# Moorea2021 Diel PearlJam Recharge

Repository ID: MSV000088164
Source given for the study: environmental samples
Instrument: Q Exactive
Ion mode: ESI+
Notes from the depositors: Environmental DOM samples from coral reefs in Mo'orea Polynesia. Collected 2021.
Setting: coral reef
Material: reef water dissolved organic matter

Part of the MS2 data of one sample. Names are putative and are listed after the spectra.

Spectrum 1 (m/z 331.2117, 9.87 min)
strong (>30%): 101.0598 [C5H9O2+] 111.0442 [C6H7O2+] 129.0547 [C6H9O3+] 135.1169 [C10H15+] 147.0653 [C6H11O4+] 153.1275 [C10H17O+]
medium (5-30%): 81.0701 [C6H9+] 83.0493 [C5H7O+] 83.0858 [C6H11+] 93.0699 [C7H9+] 95.0856 [C7H11+] 97.0649 [C6H9O+] 98.9843 107.0855 [C8H11+] 109.0649 [C7H9O+] 109.1012 [C8H13+] 111.0802 [C7H11O+] 115.0755 [C6H11O2+] 143.0703 [C7H11O3+] 155.0704 [C8H11O3+] 161.0810 [C7H13O4+] 171.1380 [C10H19O2+] 183.0653 185.1537 [C11H21O2+] 203.1644 [C11H23O3+] 281.1746 [C16H25O4+ (CH6O2 lost)] 299.1853 [C16H27O5+ (CH4O lost)]
weak (<5%): 79.0545 [C6H7+] 137.0597 [C8H9O2+] 218.9955 239.1277 313.2172
Spectrum 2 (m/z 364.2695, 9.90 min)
strong (>30%): 85.0649 [C5H9O+] 113.0597 [C6H9O2+] 126.0914 127.0755 [C7H11O2+] 135.1169 [C10H15+] 153.1274 [C10H17O+] 171.1381 [C10H19O2+] 265.1799 [C16H25O3+ (C2H13NO3 lost)] 283.1907 [C16H27O4+ (C2H11NO2 lost)]
medium (5-30%): 81.0701 [C6H9+] 93.0699 [C7H9+] 95.0494 [C6H7O+] 95.0855 [C7H11+] 97.0651 [C6H9O+] 98.0965 99.0807 [C6H11O+] 101.0597 [C5H9O2+] 105.0701 [C8H9+] 107.0856 [C8H11+] 109.1012 [C8H13+] 111.0806 [C7H11O+] 112.0758 119.0855 [C9H11+] 121.1011 [C9H13+] 125.0962 [C8H13O+] 131.0703 [C6H11O3+] 133.1011 [C10H13+] 145.0860 [C7H13O3+] 197.1902 [C13H25O+] 199.1332 [C11H19O3+] 227.1643 229.1438 237.1844 [C15H25O2+] 271.1912 [C15H27O4+ (C3H11NO2 lost)] 297.2064 [C17H29O4+ (CH9NO2 lost)] 300.2172 [C16H30NO4+ (C2H8O2 lost)]
Spectrum 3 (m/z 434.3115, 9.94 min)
strong (>30%): 143.1068 [C8H15O2+] 199.1330 [C11H19O3+]
medium (5-30%): 85.0650 [C5H9O+] 97.1013 [C7H13+] 107.0856 [C8H11+] 109.1015 [C8H13+] 125.0963 [C8H13O+]
weak (<5%): 103.0753 [C5H11O2+] 275.1856 [C14H27O5+]
Spectrum 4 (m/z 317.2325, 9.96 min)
strong (>30%): 115.0755 [C6H11O2+]
medium (5-30%): 97.0649 [C6H9O+] 135.1169 [C10H15+] 149.0963 [C10H13O+] 153.1275 [C10H17O+] 171.1381 [C10H19O2+] 299.2015
weak (<5%): 95.0856 [C7H11+] 107.0857 [C8H11+] 109.1014 [C8H13+] 203.1641 [C11H23O3+]
Spectrum 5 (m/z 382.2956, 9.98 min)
strong (>30%): 81.0701 [C6H9+] 88.0758 89.0598 95.0855 [C7H11+] 105.0699 [C8H9+] 106.0863 107.0858 [C8H11+] 109.1012 [C8H13+] 121.1012 [C9H13+] 133.0864 171.1376 [C10H19O2+] 239.1488 259.0640 319.2272 [C20H31O3+ (C2H9NO lost)] 347.2582 [C22H35O3+ (H2O + NH3 lost)] 364.2852 [C22H38NO3+ (H2O lost)] 382.3010
medium (5-30%): 85.0649 [C5H9O+] 91.0542 [C7H7+] 93.0702 [C7H9+] 99.0440 [C5H7O2+] 109.0649 [C7H9O+] 119.0858 [C9H11+] 131.0858 [C10H11+] 133.1013 [C10H13+] 137.0962 [C9H13O+] 147.1172 [C11H15+] 149.0599 [C9H9O2+] 149.0962 [C10H13O+] 154.1228 [C9H16NO+] 155.1067 [C9H15O2+] 165.0910 [C10H13O2+] 167.1064 [C10H15O2+] 172.1336 [C9H18NO2+] 301.2165 [C20H29O2+ (C2H11NO2 lost)] 329.2476 [C22H33O2+ (2 H2O + NH3 lost)]
Spectrum 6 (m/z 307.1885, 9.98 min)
strong (>30%): 307.1898 [C16H28NaO4+ precursor]
medium (5-30%): 90.9770 93.0699 [C7H9+] 95.0856 [C7H11+] 99.0804 [C6H11O+] 107.0854 [C8H11+] 119.0857 [C9H11+] 127.0755 [C7H11O2+] 131.0855 [C10H11+] 133.1013 [C10H13+] 143.0855 [C11H11+] 145.1014 [C11H13+] 147.1166 [C11H15+] 159.1167 [C12H15+] 173.1325 [C13H17+] 185.1323 [C14H17+] 197.1325 [C15H17+] 233.1538 [C15H21O2+ (CH7NaO2 lost)] 239.1812 257.1897 271.2062 275.2020 289.2179
weak (<5%): 81.0705 [C6H9+] 85.0653 [C5H9O+] 105.0703 [C8H9+] 109.1016 [C8H13+] 111.0809 [C7H11O+] 121.1018 [C9H13+] 123.1174 [C9H15+] 135.0814 [C9H11O+] 135.1174 [C10H15+] 137.0965 [C9H13O+] 161.0968 [C11H13O+] 183.1176 [C14H15+] 247.1706
Spectrum 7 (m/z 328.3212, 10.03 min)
strong (>30%): 310.3107 [C20H40NO+ (H2O lost)]
medium (5-30%): 86.0602 [C4H8NO+] 100.0758 [C5H10NO+] 126.0915 [C7H12NO+] 264.1960 296.2222
weak (<5%): 98.0965 [C6H12N+]
Spectrum 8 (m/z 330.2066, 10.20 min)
strong (>30%): 81.0701 [C6H9+] 88.0758 [C4H10NO+] 95.0856 [C7H11+] 96.0808 [C6H10N+] 106.0864 [C4H12NO2+] 109.1011 [C8H13+] 123.0805 [C8H11O+] 133.1015 [C10H13+] 236.1653 [C14H22NO2+ (C6H6O lost)] 277.2177 280.2634 295.2271 312.3286 313.1818
medium (5-30%): 79.0548 [C6H7+] 83.0857 [C6H11+] 85.0652 [C5H9O+] 93.0704 [C7H9+] 97.1015 [C7H13+] 98.9844 102.0919 [C5H12NO+] 105.0705 [C8H9+] 107.0861 [C8H11+] 111.0810 [C7H11O+] 114.0920 [C6H12NO+] 119.0858 [C9H11+] 121.1019 [C9H13+] 123.1173 [C9H15+] 135.1175 [C10H15+] 147.1174 [C11H15+] 161.1331 [C12H17+] 179.1442 245.2265 263.2387 295.1733 312.2918
Spectrum 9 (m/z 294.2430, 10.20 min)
strong (>30%): 87.0442 [C4H7O2+] 89.0599 107.0854 [C8H11+] 151.0966 170.1178 [C9H16NO2+] 171.1383 [C10H19O2+] 259.1693 277.2134
medium (5-30%): 79.0545 [C6H7+] 81.0701 [C6H9+] 85.1013 [C6H13+] 93.0700 [C7H9+] 95.0857 [C7H11+] 105.0700 [C8H9+] 109.0649 [C7H9O+] 109.1010 [C8H13+] 115.1123 [C7H15O+] 119.0857 [C9H11+] 121.1013 [C9H13+] 133.0859 133.1014 [C10H13+] 147.1167 [C11H15+] 149.1324 [C11H17+] 151.1114 [C10H15O+] 153.0910 [C9H13O2+] 159.1382 [C9H19O2+] 165.1280 [C11H17O+] 173.1539 [C10H21O2+] 231.1745 [C16H23O+ (C2H9NO lost)] 249.1848 [C16H25O2+ (C2H7N lost)] 258.1361 259.2043 276.2030 276.2330 [C18H30NO+ (H2O lost)] 277.2390 294.2467
Spectrum 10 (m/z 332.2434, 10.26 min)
strong (>30%): 81.0701 [C6H9+] 91.0543 [C7H7+] 95.0856 [C7H11+] 111.0442 [C6H7O2+] 113.0598 [C6H9O2+] 115.0755 [C6H11O2+] 129.0547 [C6H9O3+] 135.1169 [C10H15+] 143.0703 [C7H11O3+] 153.1275 [C10H17O+] 161.0810 [C7H13O4+] 171.1380 [C10H19O2+] 283.1908 [C16H27O4+ (CH7NO lost)]
medium (5-30%): 83.0493 [C5H7O+] 83.0856 [C6H11+] 85.0650 [C5H9O+] 93.0700 [C7H9+] 95.0492 [C6H7O+] 97.0649 [C6H9O+] 101.0598 [C5H9O2+] 107.0856 [C8H11+] 109.1013 [C8H13+] 121.1015 [C9H13+] 131.0704 [C6H11O3+] 137.1326 [C10H17+] 147.0653 [C6H11O4+] 155.1435 [C10H19O+] 237.1852 [C15H25O2+ (C2H9NO3 lost)] 240.2689 247.1692 [C16H23O2+ (CH11NO3 lost)] 265.1800 [C16H25O3+ (CH9NO2 lost)] 315.1921
weak (<5%): 79.0545 [C6H7+] 153.0910 [C9H13O2+] 175.1486 [C13H19+] 201.1636 [C15H21+]
Spectrum 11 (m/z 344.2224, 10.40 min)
strong (>30%): 96.0808 [C6H10N+] 137.0962 [C9H13O+] 250.1803 [C15H24NO2+ (C6H6O lost)]
medium (5-30%): 98.0965 [C6H12N+] 109.1013 [C8H13+] 114.0914 [C6H12NO+] 119.0856 [C9H11+] 126.0914 [C7H12NO+]
Spectrum 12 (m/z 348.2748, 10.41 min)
strong (>30%): 81.0701 [C6H9+] 85.0650 [C5H9O+] 95.0492 [C6H7O+] 95.0856 [C7H11+] 113.0598 [C6H9O2+] 127.0755 [C7H11O2+] 145.0861 [C7H13O3+] 267.1958 [C16H27O3+ (C2H11NO2 lost)]
medium (5-30%): 115.0755 [C6H11O2+] 131.0704 [C6H11O3+] 137.1326 [C10H17+] 155.1432 [C10H19O+] 239.2008 [C15H27O2+] 249.1852 [C16H25O2+ (C2H13NO3 lost)] 281.2114 [C17H29O3+ (CH9NO2 lost)] 331.2301
weak (<5%): 83.0858 [C6H11+] 111.0442 [C6H7O2+] 129.0548 [C6H9O3+] 284.2224 [C16H30NO3+ (C2H8O2 lost)]
Spectrum 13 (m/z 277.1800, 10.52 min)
strong (>30%): 235.1695 [C15H23O2+ (C2H2O lost)] 277.1806 [C17H25O3+ precursor]
medium (5-30%): 81.0702 [C6H9+] 85.0649 [C5H9O+] 89.0599 93.0701 [C7H9+] 95.0856 [C7H11+] 105.0698 [C8H9+] 107.0856 [C8H11+] 109.1014 [C8H13+] 119.0858 [C9H11+] 121.1012 [C9H13+] 123.0804 [C8H11O+] 123.1170 [C9H15+] 131.0857 [C10H11+] 133.1015 [C10H13+] 145.1013 [C11H13+] 147.1171 [C11H15+] 149.0968 [C10H13O+] 159.1170 [C12H15+] 161.1331 [C12H17+] 171.1386 [C10H19O2+] 173.1335 [C13H17+] 177.0914 [C11H13O2+] 179.1070 [C11H15O2+ (C6H10O lost)] 185.1330 [C14H17+ (C3H8O3 lost)] 199.1487 [C15H19+ (C2H6O3 lost)] 215.1639 217.1598 [C15H21O+ (C2H4O2 lost)] 241.1959 245.1539 [C16H21O2+ (CH4O lost)] 249.1285 259.1120 259.1714 259.2061
weak (<5%): 189.1275 [C13H17O+ (C4H8O2 lost)]
Spectrum 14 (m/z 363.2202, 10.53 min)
strong (>30%): 105.0006 [C3H5O2S+]
medium (5-30%): 85.1014 [C6H13+] 177.0218 [C6H9O4S+]
Spectrum 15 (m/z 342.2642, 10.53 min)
strong (>30%): 98.0966 126.0915
medium (5-30%): 189.1639 229.1956 [C17H25+] 247.2059 [C17H27O+ (C2H9NO3 lost)] 257.1901 [C18H25O+ (CH11NO3 lost)] 275.2007 [C18H27O2+ (CH9NO2 lost)] 293.2110 [C18H29O3+ (CH7NO lost)]
weak (<5%): 215.1798 [C16H23+]
Spectrum 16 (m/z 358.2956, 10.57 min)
strong (>30%): 109.1013 [C8H13+] 154.1228 [C9H16NO+] 155.1068 [C9H15O2+] 172.1334 [C9H18NO2+] 173.1174 [C9H17O3+]
medium (5-30%): 75.0443 [C3H7O2+] 81.0702 [C6H9+] 83.0857 [C6H11+] 88.0759 [C4H10NO+] 91.0544 [C7H7+] 93.0700 [C7H9+] 95.0858 [C7H11+] 106.0864 [C4H12NO2+] 107.0855 [C8H11+] 111.1170 [C8H15+] 119.0857 [C9H11+] 121.1014 [C9H13+] 131.0858 [C10H11+] 137.0960 [C9H13O+] 139.1117 [C9H15O+] 156.1385 [C9H18NO+] 174.1487 [C9H20NO2+] 229.1437 [C12H21O4+] 246.1693 [C12H24NO4+] 317.1900 340.3576 341.2144 358.2925 [C20H40NO4+ precursor]
weak (<5%): 85.0652 [C5H9O+] 111.0807 [C7H11O+] 149.0235
Spectrum 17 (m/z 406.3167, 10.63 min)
strong (>30%): 213.1487 [C12H21O3+]
medium (5-30%): 199.1329 [C11H19O3+] 289.2012 [C15H29O5+]
Spectrum 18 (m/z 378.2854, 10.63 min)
strong (>30%): 111.0442 [C6H7O2+] 115.0755 [C6H11O2+] 129.0183 [C5H5O4+] 129.0547 [C6H9O3+] 143.0704 [C7H11O3+] 161.0810 [C7H13O4+] 297.2064 [C17H29O4+ (C2H11NO2 lost)]
medium (5-30%): 81.0701 [C6H9+] 83.0494 [C5H7O+] 93.0700 [C7H9+] 95.0491 [C6H7O+] 95.0856 [C7H11+] 97.0649 [C6H9O+] 101.0597 [C5H9O2+] 109.1013 [C8H13+] 113.0601 [C6H9O2+] 119.0855 [C9H11+] 121.1011 [C9H13+] 127.0754 [C7H11O2+] 133.1012 [C10H13+] 135.1169 [C10H15+] 137.1326 [C10H17+] 145.0861 [C7H13O3+] 153.1278 [C10H17O+] 175.0969 [C8H15O4+] 185.0810 [C9H13O4+] 201.1638 [C15H21+] 215.1805 [C16H23+] 219.1741 237.1845 247.1694 [C16H23O2+] 251.2013 [C16H27O2+] 265.1801 [C16H25O3+] 314.2329 [C17H32NO4+ (C2H8O2 lost)] 315.2168 [C17H31O5+ (C2H9NO lost)] 329.2328 [C18H33O5+ (CH7NO lost)]

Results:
1 (331.2117): C17H31O6+; most likely C17H30O6 as [M+H]+. No structure assigned. Likely class: Fatty Acyls. Confidence 0.99.
2 (364.2695): The ion is C18H38NO6+.
3 (434.3115): C22H44NO7+; most likely C22H40O7 as [M+NH4]+. No structure assigned. Confidence 0.90.
4 (317.2325): C17H33O5+; most likely C17H32O5 as [M+H]+. No structure assigned. Confidence 0.99.
5 (382.2956): The ion is C22H40NO4+. Confidence 0.99.
6 (307.1885): The ion is C16H28NaO4+. Another ion of the same compound would help confirm this.
7 (328.3212): C20H42NO2+; most likely C20H41NO2 as [M+H]+. No structure assigned.
8 (330.2066): The ion is C20H28NO3+.
9 (294.2430): The ion is C18H32NO2+. Confidence 1.00.
10 (332.2434): The ion is C17H34NO5+.
11 (344.2224): The ion is C21H30NO3+. Confidence 0.97.
12 (348.2748): C18H38NO5+; most likely C18H34O5 as [M+NH4]+. No structure assigned.
13 (277.1800): The ion is C17H25O3+. Confidence 0.99.
14 (363.2202): C18H35O5S+; most likely C18H34O5S as [M+H]+. No structure assigned. Likely class: Carboxylic acids and derivatives. Confidence 0.98.
Possible structures for C18H34O5S [M+H]+ (probability): 0.12 CCCCCCCCCCCCOC(=O)CCS(=O)CCC(=O)O (in silico); 0.88 other
15 (342.2642): The ion is C19H36NO4+. Confidence 1.00.
16 (358.2956): The ion is C20H40NO4+.
17 (406.3167): C21H44NO6+; most likely C21H40O6 as [M+NH4]+. No structure assigned. Confidence 0.72.
18 (378.2854): C19H40NO6+; most likely C19H36O6 as [M+NH4]+. No structure assigned. Confidence 0.94.
